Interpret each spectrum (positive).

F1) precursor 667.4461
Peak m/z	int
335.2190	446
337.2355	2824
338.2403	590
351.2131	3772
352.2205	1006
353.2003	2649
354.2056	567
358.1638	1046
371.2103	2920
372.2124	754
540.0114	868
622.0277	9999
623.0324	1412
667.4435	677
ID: No annotation. Observed at 6.4 min.

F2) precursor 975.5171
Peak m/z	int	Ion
127.0390	1069	C6H7O3+
141.0182	3159	C6H5O4+
145.0488	1789	C6H9O4+
159.0287	1444	C6H7O5+
163.0601	4946	C6H11O5+
203.1791	865	C15H23+
399.3270	1345	C27H43O2+
421.3474	3549	C30H45O+
422.3511	1193
439.3577	9726	C30H47O2+
440.3607	3383
457.3678	9999	C30H49O3+
458.3694	4133
615.3871	1388	C36H55O8+
ID: Ion C48H79O20+, likely [M+H]+ of C48H78O20; structure open. Confidence 0.95. Observed at 5.4 min.

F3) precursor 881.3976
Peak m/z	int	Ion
145.0283	323
177.0547	9525	C10H9O3+
178.0581	1059
179.0601	115
248.1290	288
265.1549	8651	C14H21N2O3+
266.1582	1401
267.1612	142
291.1337	1082	C15H19N2O4+
292.1375	194
441.2030	9999	C24H29N2O6+
442.2059	2658
443.2097	424
ID: Composition C48H57N4O12+; not identified further. Confidence 0.97. Observed at 4.5 min.

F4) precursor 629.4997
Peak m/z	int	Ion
95.0857	349
109.1014	449	C8H13+
123.1168	449	C9H15+
137.1326	513	C10H17+
139.1120	470	C9H15O+
173.1185	418
185.1172	410	C10H17O3+
189.1118	449	C9H17O4+
261.2209	1134	C18H29O+
279.2318	9999	C18H31O2+
280.2353	2044
297.2423	2212	C18H33O3+
298.2449	449
315.2531	455	C18H35O4+
ID: Composition C36H69O8+; not identified further. Confidence 0.99. Observed at 6.4 min.

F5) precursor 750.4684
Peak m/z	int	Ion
147.0438	9999	C9H7O2+
148.0480	1154
204.1024	1813
274.1879	798	C11H24N5O3+
275.1806	374
292.2002	2406
293.2068	428	C13H29N2O5+
318.1817	435
438.2421	1276
604.4329	897
632.3565	462	C31H47FN7O6+
732.4589	613	C36H59FN9O6+ (H2O lost)
733.4665	412
750.4694	7050	C36H61FN9O7+ precursor
ID: C36H61FN9O7+ fits the precursor and fragments; [M+H]+ of C36H60FN9O7. Structure not assigned. Observed at 5.3 min.

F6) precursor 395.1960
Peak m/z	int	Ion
81.0688	515
107.0849	455	C8H11+
117.0349	719
123.1171	710	C9H15+
131.0491	1788	C9H7O+
145.0281	6699	C9H5O2+
146.0302	788
149.0597	996	C9H9O2+
177.0548	9999	C10H9O3+
178.0588	931
202.1231	1178	C13H16NO+
219.1519	649
292.1909	511
378.2657	2998
ID: Ion C23H27N2O4+, likely [M+H]+ of C23H26N2O4; structure open. Confidence 0.97. Observed at 5.1 min.
Candidates for C23H26N2O4 [M+H]+, with the chance of each: 0.09 COc1cc(C=CC(=O)N(CCCCN)C(=O)C=Cc2ccccc2)ccc1O (in silico); 0.05 COc1cc(C=CC(O)=NCCCCNC(=O)C=Cc2ccccc2)ccc1O (in silico); 0.86 not listed

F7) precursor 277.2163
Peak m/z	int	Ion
79.0551	4995	C6H7+
81.0710	3032
91.0545	3347	C7H7+
93.0697	9999	C7H9+
95.0853	2057	C7H11+
105.0438	3112
105.0695	4199	C8H9+
107.0855	6489	C8H11+
109.1010	2824	C8H13+
119.0839	2289
121.1019	2915	C9H13+
133.1001	2057
135.1162	4938	C10H15+
147.1181	2080
ID: Composition C18H29O2+; not identified further. Class: Fatty Acyls. Possibly formed in the source. Confidence 1.00. Observed at 6.7 min.

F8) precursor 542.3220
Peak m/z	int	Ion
86.0970	418	C5H12N+
104.1072	3220	C5H14NO+
105.1107	249
146.9815	1844	C2H5NaO4P+
184.0730	229
337.2725	1200	C21H37O3+
338.2767	328
439.2199	211
473.1973	207
483.2479	9999	C23H41NaO7P+ (C3H9N lost)
484.2516	2602
485.2543	364
502.3329	270
542.3220	1925	C26H50NNaO7P+ precursor
ID: Ion C26H50NNaO7P+, likely [M+Na]+ of C26H50NO7P; structure open. Class: Glycerophospholipids. Confidence 0.99. Observed at 6.8 min.

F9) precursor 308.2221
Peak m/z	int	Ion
122.0595	453	C7H8NO+
123.0693	278
136.0763	436	C8H10NO+
145.0277	244
177.0531	245
178.1234	318
179.1302	1540	C11H17NO+•
192.1387	364	C12H18NO+
206.1521	227
262.2171	1545	C17H28NO+ (CH2O2 lost)
263.2191	305
290.2109	8290	C18H28NO2+ (H2O lost)
291.2148	1714
308.2222	9999	C18H30NO3+ precursor
ID: Ion C18H30NO3+, likely [M+H]+ of C18H29NO3; structure open. Confidence 1.00. Observed at 4.7 min.

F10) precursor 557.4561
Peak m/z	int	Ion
119.0854	512	C9H11+
147.1171	401	C11H15+
161.1320	607	C12H17+
175.1480	677	C13H19+
187.1485	371	C14H19+
279.2307	445	C18H31O2+
303.2322	442	C20H31O2+
317.2474	518	C21H33O2+
415.3559	464	C28H47O2+
521.4352	1221	C36H57O2+ (2 H2O lost)
522.4399	503
539.4463	1201	C36H59O3+ (H2O lost)
540.4502	571
557.4570	9999	C36H61O4+ precursor
ID: Tentative composition C36H61O4+. Confidence 0.81. Observed at 7.0 min.

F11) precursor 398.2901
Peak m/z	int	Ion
194.1542	334	C12H20NO+
212.1656	286
248.1626	953
266.1742	451	C15H24NO3+
268.1906	1028	C15H26NO3+
280.1854	242
296.1927	235
298.2030	269
334.2774	317
344.2565	223
362.2685	899	C22H36NO3+ (2 H2O lost)
380.2780	1960	C22H38NO4+ (H2O lost)
381.2820	458
398.2899	9999	C22H40NO5+ precursor
ID: Ion C22H40NO5+, likely [M+H]+ of C22H39NO5; structure open. Confidence 0.79. Observed at 4.5 min.

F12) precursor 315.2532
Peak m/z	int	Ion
81.0704	6752	C6H9+
93.0700	3549	C7H9+
95.0859	9999	C7H11+
107.0854	4292	C8H11+
109.1010	3877	C8H13+
113.0961	3037	C7H13O+
119.0853	2842	C9H11+
121.1018	3454	C9H13+
123.1171	3645	C9H15+
133.1017	6127	C10H13+
135.1152	4409
147.1169	7338	C11H15+
149.1327	4599	C11H17+
279.2316	5707	C18H31O2+ (2 H2O lost)
ID: Ion C18H35O4+, likely [M+H]+ of C18H34O4; structure open. Confidence 0.92. Observed at 6.3 min.

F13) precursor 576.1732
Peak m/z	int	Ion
119.0486	350
146.0593	410	C9H8NO+
147.0440	1454	C9H7O2+
162.0527	862
175.0395	3071	C10H7O3+
177.0543	369
190.0503	376
207.0648	9999	C11H11O4+
208.0658	1274
351.0796	272
351.1093	628
369.1093	254
ID: Composition C27H30NO13+; not identified further. Confidence 0.97. Observed at 4.3 min.

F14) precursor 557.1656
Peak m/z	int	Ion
109.0294	185
117.0331	200
127.0393	129
145.0284	2084	C9H5O2+
146.0323	178
149.0601	230
169.0491	2149	C8H9O4+
170.0525	210
177.0546	9999	C10H9O3+
178.0578	1162
179.0622	121
285.0744	199
303.0855	144
345.1006	127
ID: Composition C28H29O12+; not identified further. Confidence 0.91. Observed at 5.5 min.

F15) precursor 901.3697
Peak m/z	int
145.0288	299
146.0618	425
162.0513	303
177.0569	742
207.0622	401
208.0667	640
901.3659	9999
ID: No annotation. Observed at 5.0 min.

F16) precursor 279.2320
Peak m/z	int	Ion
79.0543	2946	C6H7+
81.0700	9931	C6H9+
91.0543	3471	C7H7+
93.0702	3825	C7H9+
95.0859	9999	C7H11+
105.0704	2890	C8H9+
107.0853	4787	C8H11+
109.0999	5864
121.1015	3010	C9H13+
131.0847	4218	C10H11+
133.1005	4895	C10H13+
135.1163	3352	C10H15+
147.1172	5732	C11H15+
279.2313	3713	C18H31O2+ precursor
ID: Composition C18H31O2+; not identified further. Class: Fatty Acyls. Confidence 1.00. Possibly an in-source product of F12. Observed at 6.3 min.

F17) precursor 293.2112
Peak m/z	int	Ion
81.0333	341
85.0642	109
91.0557	125
93.0715	140
95.0496	1231	C6H7O+
95.0853	200
119.0849	121
131.0853	199
133.1021	128
151.1116	9999	C10H15O+
152.1148	1024
165.1265	222
177.1285	236
293.2123	159	C18H29O3+ precursor
ID: Composition C18H29O3+; not identified further. Confidence 1.00. Observed at 6.8 min.
Candidates for C18H28O3 [M+H]+, with the chance of each: 0.12 CCCCCc1ccc(C=CCCCCCCC(=O)O)o1 (in silico); 0.88 not listed

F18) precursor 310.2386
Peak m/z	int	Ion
80.0519	320
174.1324	263
192.1404	712
194.1531	475	C12H20NO+
210.1466	384
264.1977	705
264.2313	1328	C17H30NO+ (CH2O2 lost)
274.2151	637
292.2265	9999	C18H30NO2+ (H2O lost)
293.2332	1716
310.2377	4936	C18H32NO3+ precursor
ID: Composition C18H32NO3+; not identified further. Confidence 1.00. Observed at 4.6 min.

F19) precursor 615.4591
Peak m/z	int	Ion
301.2137	1199	C18H30NaO2+
302.2175	222
319.2245	9999	C18H32NaO3+
320.2279	1988
321.2302	254
ID: Composition C36H64NaO6+; not identified further. Confidence 0.96. Observed at 7.1 min.

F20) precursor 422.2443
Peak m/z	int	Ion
119.0491	731	C8H7O+
131.0497	1551	C9H7O+
146.0607	655
147.0440	9999	C9H7O2+
148.0466	1351
149.0219	758
187.1239	441
188.1065	6996	C12H14NO+
189.1112	1110
204.1070	437
218.1159	566
259.1811	1659	C16H23N2O+
276.2083	3076	C18H28O2+•
422.2451	940	C25H32N3O3+ precursor
ID: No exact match. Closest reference: Dicoumaroyl Spermidine, O=C(C=Cc1ccc(O)cc1)NCCCCNCCCNC(=O)C=Cc1ccc(O)cc1 ([M+H]+ 438.2387), shifted by -15.9949 (-O). Formula C25H31N3O3, [M+H]+. Treat the relationship as a lead only. Observed at 4.3 min.

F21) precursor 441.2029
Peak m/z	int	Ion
117.0334	396	C8H5O+
145.0283	3418	C9H5O2+
146.0319	324
149.0597	395	C9H9O2+
177.0547	9999	C10H9O3+ feruloyl acylium
178.0581	1191
179.0602	102
248.1283	237	C14H18NO3+
265.1546	886	C14H21N2O3+
266.1583	143
ID: Putatively Diferuloyl putrescine (C24H28N2O6, [M+H]+): COc1cc(C=CC(=O)NCCCCNC(=O)C=Cc2ccc(O)c(OC)c2)ccc1O. Observed at 4.5 min.

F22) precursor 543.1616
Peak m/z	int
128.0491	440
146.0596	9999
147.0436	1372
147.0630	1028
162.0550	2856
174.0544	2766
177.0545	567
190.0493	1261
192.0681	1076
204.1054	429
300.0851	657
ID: No annotation. Observed at 4.0 min.

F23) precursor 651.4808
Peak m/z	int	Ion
335.1734	108
335.2199	1402	C18H32NaO4+
336.2237	447
337.2351	9999	C18H34NaO4+
338.2392	2142
339.2424	288
355.2313	231
ID: Composition C36H68NaO8+; not identified further. Another ion of the same compound would help confirm this. Confidence 0.97. Observed at 6.3 min.

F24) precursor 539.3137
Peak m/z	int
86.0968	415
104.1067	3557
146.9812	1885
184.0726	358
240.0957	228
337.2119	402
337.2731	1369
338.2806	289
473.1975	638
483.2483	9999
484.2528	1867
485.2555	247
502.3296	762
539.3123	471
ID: No annotation. Observed at 6.8 min.

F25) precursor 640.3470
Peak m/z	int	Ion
122.0609	897	C7H8NO+
140.0705	1429	C7H10NO2+
152.0714	1926	C8H10NO2+
188.0925	5766	C8H14NO4+
206.1020	1064	C8H16NO5+
220.0381	976
294.0738	868	C10H17NO7P+
337.2743	9999	C21H37O3+
338.2776	2309
538.2926	1354	C28H45NO7P+
556.3038	3283	C28H47NO8P+ (CH8O4 lost)
557.3066	1076
604.3264	1017	C29H51NO10P+ (2 H2O lost)
622.3351	606	C29H53NO11P+ (H2O lost)
ID: Ion C29H55NO12P+, likely [M+H]+ of C29H54NO12P; structure open. Confidence 0.98. Observed at 6.6 min.
Candidates for C29H54NO12P [M+H]+, with the chance of each: 0.44 CCCCCC=CCC=CCCCCCCCC(=O)OCC(O)COP(=O)(O)OCCNCC1(O)OCC(O)C(O)C1O; 0.27 CCCCCC=CCC=CCCCCCCCC(=O)OC(CO)COP(=O)(O)OCCNCC1(O)OCC(O)C(O)C1O; 0.06 Hexosyl LPE 18:2, CCCCCC=CCC=CCCCCCCCC(=O)OC(CO)COP(=O)(O)OCCNC1OC(CO)C(O)C(O)C1O; 0.23 not listed

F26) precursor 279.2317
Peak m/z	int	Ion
67.0544	2370	C5H7+
79.0547	1324	C6H7+
81.0703	8896	C6H9+
93.0697	2070	C7H9+
95.0858	9999	C7H11+
107.0850	2311	C8H11+
109.1014	4043	C8H13+
121.1019	1608	C9H13+
123.1173	1258	C9H15+
131.0846	1708	C10H11+
135.1161	2070	C10H15+
137.1320	1261	C10H17+
145.1012	1172	C11H13+
149.1323	1278	C11H17+
ID: Composition C18H31O2+; not identified further. Confidence 1.00. Observed at 7.0 min.

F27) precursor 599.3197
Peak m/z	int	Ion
81.0674	249
98.9845	507	H4O4P+
155.0095	1742	C3H8O5P+
173.0173	238
247.2454	385
261.0334	507
265.2530	518	C18H33O+
335.0721	360
339.2392	416
339.2896	9999	C21H39O3+
340.2940	2147
341.2986	568
ID: Ion C27H52O12P+, likely [M+H]+ of C27H51O12P; structure open. Confidence 0.99. Observed at 7.0 min.

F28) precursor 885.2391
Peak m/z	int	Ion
145.0271	97
169.0474	126	C6H10NaO4+
177.0553	511	C10H9O3+
199.0383	126	C12H7O3+
329.0823	196
343.0801	1017	C18H15O7+
344.0906	109
345.0880	123	C23H14NaO2+
385.0925	217	C20H17O8+
579.1503	564	C30H27O12+
580.1497	216	C19H32O20+•
597.1580	348
598.1641	137
885.2426	9999	C40H46NaO21+ precursor
ID: COc1cc(C=CC(=O)OCC2OC(COC(C)=O)(OC3OC(COC(C)=O)C(OC(C)=O)C(O)C3OC(C)=O)C(OC(=O)C=Cc3ccc(O)c(OC)c3)C2O)ccc1O or a close isomer (C40H46O21, [M+Na]+). Class: Carboxylic acids and derivatives. Confidence 0.96. Observed at 5.5 min.
Candidates for C40H46O21 [M+Na]+, with the chance of each: 0.17 COc1cc(C=CC(=O)OCC2OC(COC(C)=O)(OC3OC(COC(C)=O)C(OC(C)=O)C(O)C3OC(C)=O)C(OC(=O)C=Cc3ccc(O)c(OC)c3)C2O)ccc1O; 0.10 COc1cc(C=CC(=O)OCC2OC(COC(C)=O)(OC3OC(COC(C)=O)C(O)C(OC(C)=O)C3OC(C)=O)C(OC(=O)C=Cc3ccc(O)c(OC)c3)C2O)ccc1O; 0.06 COc1cc(C=CC(=O)OCC2OC(COC(C)=O)(OC3OC(COC(C)=O)C(OC(C)=O)C(OC(C)=O)C3O)C(OC(=O)C=Cc3ccc(O)c(OC)c3)C2O)ccc1O; 0.04 COc1cc(C=CC(=O)OCC2OC(CO)(OC3OC(COC(C)=O)C(OC(C)=O)C(O)C3OC(C)=O)C(OC(=O)C=Cc3ccc(OC(C)=O)c(OC)c3)C2O)ccc1O (in silico); 0.63 not listed

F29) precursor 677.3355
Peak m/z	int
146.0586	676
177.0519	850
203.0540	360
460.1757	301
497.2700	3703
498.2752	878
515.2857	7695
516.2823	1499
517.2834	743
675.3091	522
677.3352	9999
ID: Not annotated. Observed at 4.6 min.

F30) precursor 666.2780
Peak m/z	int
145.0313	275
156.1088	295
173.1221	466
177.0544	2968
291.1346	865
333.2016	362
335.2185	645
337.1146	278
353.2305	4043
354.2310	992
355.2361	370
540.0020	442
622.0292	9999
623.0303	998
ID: Unknown. Observed at 5.4 min.

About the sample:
Source given for the study: food metagenome
Acquired on: maXis
Material: food and beverage
Extract: ethanol
Method: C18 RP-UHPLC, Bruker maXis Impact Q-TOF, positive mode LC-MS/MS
Title: Global Foodomics dataset 3500
Accession: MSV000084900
